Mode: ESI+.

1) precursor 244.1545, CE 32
60.081:4 C3H10N+ | 83.049:24 C5H7O+ | 85.029:100 C4H5O2+ | 101.060:8 C5H9O2+ | 144.102:2 C7H14NO2+ | 185.081:59 C9H13O4+ | 244.156:72 precursor
Assignment: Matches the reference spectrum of CAR 5:1: C12H22NO4, ion [M]+. Class: acylcarnitine. RT 289 s.

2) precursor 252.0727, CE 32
63.014:1 | 136.062:19 C5H6N5+ | 138.053:2 | 139.056:2 | 148.062:3 C6H6N5+ | 154.083:1 | 162.077:43 C7H8N5+ | 188.057:9 C8H6N5O+ | 192.012:1 | 192.052:23 C7H6N5O2+ | 206.067:13 C8H8N5O2+ | 216.051:1 | 234.062:12 C9H8N5O3+ | 252.073:100 precursor
Assignment: Composition C9H10N5O4+; not identified further. Class: Carboxylic acids and derivatives. RT 272 s.

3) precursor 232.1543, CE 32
60.081:9 C3H10N+ | 85.028:100 C4H5O2+ | 143.071:4 | 144.103:3 C7H14NO2+ | 173.081:27 C8H13O4+ | 183.912:4 | 217.954:2 | 232.154:75 precursor
Assignment: CAR 4:0, C11H22NO4, [M]+ (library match). RT 261 s.

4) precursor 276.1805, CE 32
60.081:8 C3H10N+ | 69.070:5 C5H9+ | 85.029:75 C4H5O2+ | 97.065:3 | 103.039:6 C4H7O3+ | 115.076:7 C6H11O2+ | 144.102:4 C7H14NO2+ | 145.050:12 C6H9O4+ | 199.097:4 C10H15O4+ | 217.107:10 C10H17O5+ | 276.181:100 precursor
Assignment: Level 3: CAR 6:0;O | C13H25NO5 | [M+H]+. RT 280 s.

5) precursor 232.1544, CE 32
60.081:8 C3H10N+ | 85.029:100 C4H5O2+ | 86.096:4 | 143.069:7 C7H11O3+ | 144.101:3 | 173.081:24 C8H13O4+ | 183.913:24 | 199.942:7 | 201.924:7 | 213.958:4 | 214.168:4 | 217.954:9 | 223.174:12 | 232.154:69 precursor
Assignment: Fragments are those of a acylcarnitine. Mass fits CAR 4:0, C11H21NO4, as [M+H]+. RT 298 s.

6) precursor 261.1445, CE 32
69.070:3 | 84.045:35 C4H6NO+ | 86.096:100 C5H12N+ | 130.050:20 C5H8NO3+ | 132.102:95 C6H14NO2+ | 170.118:5 C9H16NO2+ | 198.113:25 C10H16NO3+ | 243.133:2 C11H19N2O4+ | 244.118:22 C11H18NO5+ | 261.144:38 precursor
Assignment: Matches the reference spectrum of gamma-Glutamylleucine. Formula C11H20N2O5, ion [M+H]+, structure CC(C)CC(NC(=O)CCC(N)C(=O)O)C(=O)O. No standard was run, so an isomer is possible. RT 301 s.

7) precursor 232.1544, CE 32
60.081:8 C3H10N+ | 85.029:100 C4H5O2+ | 143.069:5 | 144.103:3 C7H14NO2+ | 173.081:27 C8H13O4+ | 183.911:8 | 186.114:4 | 199.944:2 | 201.923:2 | 217.954:3 | 232.155:82 precursor
Assignment: CAR 4:0, C11H22NO4, [M]+ (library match). Branching and the place of the chain on the backbone are not determined. Class: acylcarnitine. RT 266 s.

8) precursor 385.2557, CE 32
70.065:16 C4H8N+ | 112.087:9 C5H10N3+ | 116.071:10 C5H10NO2+ | 140.082:5 C6H10N3O+ | 157.109:9 C6H13N4O+ | 183.150:9 C10H19N2O+ | 225.171:22 C11H21N4O+ | 242.199:6 | 252.074:6 | 253.077:14 | 270.191:7 | 288.204:8 C12H26N5O3+ | 368.228:5 | 385.256:100 precursor
Assignment: C17H33N6O4+; most likely C17H32N6O4 as [M+H]+. No structure assigned. Class: Carboxylic acids and derivatives. RT 279 s.
Ranked candidates for C17H32N6O4 [M+H]+: Arg-Ile-Pro, CCC(C)C(NC(=O)C(N)CCCN=C(N)N)C(=O)N1CCCC1C(=O)O (0.11); other (0.89)

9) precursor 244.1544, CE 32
60.081:5 C3H10N+ | 83.049:11 C5H7O+ | 85.028:100 C4H5O2+ | 101.060:5 C5H9O2+ | 109.029:4 | 144.102:2 C7H14NO2+ | 185.081:48 C9H13O4+ | 185.116:3 | 185.911:2 | 226.069:7 | 229.930:4 | 244.155:56 precursor
Assignment: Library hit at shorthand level: CAR 5:1 | C12H22NO4 | [M]+. (acylcarnitine). RT 284 s.

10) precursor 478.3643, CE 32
72.081:10 C4H10N+ | 84.081:8 C5H10N+ | 98.096:6 C6H12N+ | 110.072:9 C5H8N3+ | 112.112:11 C7H14N+ | 145.102:7 C11H13+ | 169.101:6 C13H13+ | 187.111:6 C13H15O+ | 205.122:19 C13H17O2+ | 317.212:12 C20H29O3+ | 350.234:9 C20H32NO4+ | 390.264:6 C23H36NO4+ | 407.289:8 | 478.365:100 precursor
Assignment: Level 4: C27H47N3O4 | [M+H]+. RT 279 s.

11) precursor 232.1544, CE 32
60.081:9 C3H10N+ | 85.029:100 C4H5O2+ | 86.096:4 | 118.075:3 | 143.071:6 C7H11O3+ | 144.102:4 | 173.081:29 C8H13O4+ | 183.913:21 | 199.943:5 | 201.921:6 | 203.939:3 | 213.960:3 | 217.953:7 | 232.155:83 precursor
Assignment: [M+H]+ of CAR 4:0, C11H21NO4 (rule-based lipid annotation). RT 294 s.

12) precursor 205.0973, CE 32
118.065:5 C8H8N+ | 132.081:3 C9H10N+ | 144.081:12 C10H10N+ | 146.060:52 C9H8NO+ | 146.084:5 | 159.092:6 C10H11N2+ | 170.060:4 C11H8NO+ | 188.071:100 C11H10NO2+
Assignment: C11H12N2O2, seen as [M+H]+. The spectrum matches Tryptophan, NC(Cc1c[nH]c2ccccc12)C(=O)O (MSI level 2). The spectrum does not separate it from O=C(O)CNCc1c[nH]c2ccccc12. (Organoheterocyclic compounds > Indoles and derivatives). RT 271 s.

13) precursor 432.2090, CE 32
86.097:27 C5H12N+ | 87.056:25 C3H7N2O+ | 88.040:9 C3H6NO2+ | 124.040:12 C6H6NO2+ | 145.062:8 C5H9N2O3+ | 156.103:7 | 170.045:20 C7H8NO4+ | 183.113:8 C9H15N2O2+ | 187.070:31 C5H9N5O3+• | 201.123:100 C9H17N2O3+ | 204.098:58 C7H14N3O4+ | 229.118:30 C10H17N2O4+ | 343.165:9 | 344.146:17 C14H22N3O7+
Assignment: C17H30N5O8+; most likely C17H29N5O8 as [M+H]+. No structure assigned. RT 280 s.

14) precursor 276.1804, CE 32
60.081:7 C3H10N+ | 69.070:3 C5H9+ | 84.080:5 C5H10N+ | 85.028:76 C4H5O2+ | 97.065:4 C6H9O+ | 103.039:7 C4H7O3+ | 110.072:3 | 115.075:9 C6H11O2+ | 144.102:4 C7H14NO2+ | 145.050:11 C6H9O4+ | 199.097:6 C10H15O4+ | 217.106:12 | 230.139:3 | 276.181:100 precursor
Assignment: Fragments are those of a acylcarnitine. Mass fits CAR 6:0;O, C13H25NO5, as [M+H]+. RT 261 s.

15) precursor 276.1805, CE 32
60.081:7 C3H10N+ | 69.048:2 | 69.070:4 C5H9+ | 84.081:3 C5H10N+ | 85.028:61 C4H5O2+ | 97.065:4 C6H9O+ | 103.039:3 C4H7O3+ | 115.075:9 C6H11O2+ | 144.102:4 C7H14NO2+ | 145.051:10 C6H9O4+ | 199.097:6 C10H15O4+ | 217.108:12 | 276.181:100 precursor
Assignment: CAR 6:0;O, C13H25NO5, [M+H]+; acylcarnitine by its class-specific fragments. RT 274 s.

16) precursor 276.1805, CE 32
60.081:7 C3H10N+ | 84.045:6 C4H6NO+ | 84.081:9 C5H10N+ | 85.029:76 C4H5O2+ | 103.039:7 C4H7O3+ | 115.075:6 C6H11O2+ | 120.081:13 C8H10N+ | 145.051:11 C6H9O4+ | 166.088:12 | 217.107:13 C10H17O5+ | 218.871:5 | 230.141:5 | 231.114:8 | 276.184:100
Assignment: [M+H]+ of CAR 6:0;O, C13H25NO5 (rule-based lipid annotation). RT 284 s.

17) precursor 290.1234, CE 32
69.070:12 C5H9+ | 70.065:13 C4H8N+ | 84.044:15 C4H6NO+ | 86.096:25 C5H12N+ | 110.072:15 | 152.107:11 C9H14NO+ | 156.077:14 | 156.102:53 C8H14NO2+ | 198.112:21 C10H16NO3+ | 202.108:93 C9H16NO4+ | 218.868:19 | 244.118:100 C11H18NO5+ | 276.076:21 | 290.120:14
Assignment: Composition C12H20NO7+; not identified further. Class: Carboxylic acids and derivatives. RT 255 s.

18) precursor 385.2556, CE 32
70.065:17 C4H8N+ | 112.087:10 C5H10N3+ | 116.071:9 C5H10NO2+ | 140.082:5 C6H10N3O+ | 157.109:13 C6H13N4O+ | 183.149:9 C10H19N2O+ | 225.171:24 C11H21N4O+ | 242.199:5 | 252.073:12 | 253.075:22 | 270.192:6 C12H24N5O2+ | 288.204:5 C12H26N5O3+ | 368.228:4 | 385.255:100 precursor
Assignment: C17H33N6O4+; most likely C17H32N6O4 as [M+H]+. No structure assigned. RT 274 s.
Ranked candidates for C17H32N6O4 [M+H]+: Arg-Ile-Pro, CCC(C)C(NC(=O)C(N)CCCN=C(N)N)C(=O)N1CCCC1C(=O)O (0.11); other (0.89)

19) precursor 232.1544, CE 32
60.081:8 C3H10N+ | 85.028:100 C4H5O2+ | 143.071:5 | 144.102:4 C7H14NO2+ | 173.081:25 C8H13O4+ | 183.913:5 | 232.154:74 precursor
Assignment: [M]+ of CAR 4:0, C11H22NO4; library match, given at the level the spectrum supports. RT 257 s.

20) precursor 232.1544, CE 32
60.081:9 C3H10N+ | 85.029:100 C4H5O2+ | 86.096:4 C5H12N+ | 117.073:3 | 118.075:3 | 119.078:3 | 143.071:6 C7H11O3+ | 144.102:3 | 173.081:26 C8H13O4+ | 183.912:12 | 199.942:3 | 201.921:4 | 217.953:5 | 232.154:82 precursor
Assignment: acylcarnitine; CAR 4:0; C11H21NO4; [M+H]+. RT 275 s.

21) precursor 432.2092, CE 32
84.044:8 C4H6NO+ | 84.081:14 C5H10N+ | 86.096:38 C5H12N+ | 87.055:19 C3H7N2O+ | 88.039:9 C3H6NO2+ | 110.072:26 C5H8N3+ | 124.039:13 C6H6NO2+ | 130.050:9 C5H8NO3+ | 170.045:20 C7H8NO4+ | 187.072:25 C7H11N2O4+ | 201.124:100 C9H17N2O3+ | 204.099:44 C7H14N3O4+ | 229.118:30 C10H17N2O4+ | 344.143:14
Assignment: C17H30N5O8+; most likely C17H29N5O8 as [M+H]+. No structure assigned. Class: Polypeptides. RT 285 s.

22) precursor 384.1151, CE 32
110.072:3 | 136.062:5 C5H6N5+ protonated adenine | 162.078:10 C7H8N5+ | 188.058:3 C8H6N5O+ | 192.051:5 | 206.067:5 | 234.063:8 C9H8N5O3+ | 252.073:100 C9H10N5O4+ (*n1cnc2c(NC(CC(=O)O)C(=O)O)ncnc21) | 384.111:21 precursor
Assignment: Level 2: S-N6-succinyladenosine | C14H17N5O8 | [M+H]+ | O=C(O)CC(Nc1ncnc2c1ncn2C1OC(CO)C(O)C1O)C(=O)O. Compound class: Purine nucleosides. RT 276 s.

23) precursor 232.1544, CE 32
60.081:8 C3H10N+ | 85.029:100 C4H5O2+ | 143.071:4 | 144.102:4 C7H14NO2+ | 173.081:28 C8H13O4+ | 183.912:3 | 232.155:84 precursor
Assignment: Lipid CAR 4:0 (C11H22NO4, [M]+), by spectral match. The spectrum gives chain length, not branching or attachment site. Compound class: acylcarnitine. RT 272 s.

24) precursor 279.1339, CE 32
70.065:10 C4H8N+ pyrrolinium (proline/pyrrolidine immonium) | 114.055:4 C5H8NO2+ (*N1CCCC1C(=O)O) | 116.071:98 C5H10NO2+ (*N1CCCC1C(=O)O) | 119.049:6 C8H7O+ | 120.082:5 | 132.066:6 | 136.052:4 | 136.076:100 C8H10NO+ tyrosine immonium | 147.046:4 | 149.024:24 C8H5O3+ | 208.884:3 | 233.072:3 | 262.111:5 | 279.136:28 precursor
Assignment: [M+H]+, C14H18N2O4, NC(Cc1ccc(O)cc1)C(=O)N1CCCC1C(=O)O, tyrosyl-proline [level 2]. RT 255 s.

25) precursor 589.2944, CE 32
84.045:64 C4H6NO+ | 86.096:24 C5H12N+ | 87.055:23 C3H7N2O+ | 101.071:45 C4H9N2O+ | 110.072:100 C5H8N3+ | 115.050:25 C4H7N2O2+ | 184.072:23 C7H10N3O3+ | 198.087:26 C8H12N3O3+ | 216.100:28 C9H10N7+ | 242.151:38 | 243.135:34 C12H15N6+ | 260.160:33 C11H22N3O4+ | 312.130:27 | 458.200:32 C17H28N7O8+
Assignment: C23H41N8O10+; most likely C23H40N8O10 as [M+H]+. No structure assigned. RT 275 s.

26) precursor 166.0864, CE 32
72.937:2 | 84.960:7 | 91.939:2 | 103.054:2 | 104.948:7 | 104.964:3 | 105.965:4 | 106.964:7 | 120.081:100 C8H10N+ | 131.050:3 | 133.961:2 | 149.116:2 | 166.087:6 precursor
Assignment: C9H12NO2+; most likely C9H11NO2 as [M+H]+. No structure assigned. RT 257 s.

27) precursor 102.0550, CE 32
56.050:11 C3H6N+ | 57.070:5 | 58.065:7 C3H8N+ | 60.045:100 C2H6NO+ | 60.081:6 | 71.073:7 | 71.952:6 | 72.081:6 | 74.060:13 C3H8NO+ | 84.044:10 C4H6NO+ | 84.960:65 | 85.028:36 C4H5O2+ | 87.068:36 | 102.056:31 precursor
Assignment: Composition C4H8NO2+; not identified further. RT 261 s.

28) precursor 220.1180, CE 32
72.044:9 C3H6NO+ | 85.065:10 C5H9O+ | 90.055:100 C3H8NO2+ | 98.024:13 C4H4NO2+ | 103.075:10 C5H11O2+ (*C(O)C(C)(C)CO) | 116.034:19 C4H6NO3+ (*C(=O)NCCC(=O)O) | 124.076:15 C7H10NO+ | 130.890:5 | 142.086:8 C7H12NO2+ | 166.087:4 | 184.097:34 C9H14NO3+ | 202.108:60 C9H16NO4+ | 220.118:73 precursor
Assignment: Putatively pantothenic acid (C9H17NO5, [M+H]+): CC(C)(CO)C(O)C(=O)NCCC(=O)O. Compound class: Organic oxygen compounds > Organooxygen compounds. RT 254 s.

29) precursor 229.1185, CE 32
70.065:7 C4H8N+ | 86.096:54 C5H12N+ | 116.071:100 C5H10NO2+ | 183.113:3
Assignment: Composition C10H17N2O4+; not identified further. Class: Carboxylic acids and derivatives. Possibly formed in the source. RT 292 s.

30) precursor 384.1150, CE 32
136.063:7 C5H6N5+ protonated adenine | 162.078:8 C7H8N5+ | 188.058:4 C8H6N5O+ | 192.051:6 | 206.068:5 C8H8N5O2+ | 234.063:7 | 252.011:3 | 252.073:100 C9H10N5O4+ (*n1cnc2c(NC(CC(=O)O)C(=O)O)ncnc21) | 384.113:21 precursor
Assignment: C14H17N5O8, seen as [M+H]+. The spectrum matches S-N6-succinyladenosine, c12ncnc(NC(CC(=O)O)C(=O)O)c1ncn2C1OC(CO)C(O)C1O (MSI level 2). (Nucleosides, nucleotides, and analogues > Purine nucleosides). RT 271 s.

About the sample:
Organism or sample type: Homo sapiens
Instrument: Thermo Q Exactive HF-X Orbitrap
Run details: material: seminal plasma; clinical group: low semen quality; birth outcome: Live birth; seminal quality: LSQ; chromatography: Reversed phase; Acquity UPLC HSS T3 C18 (100 x 2.1mm, 1.8um)
Title: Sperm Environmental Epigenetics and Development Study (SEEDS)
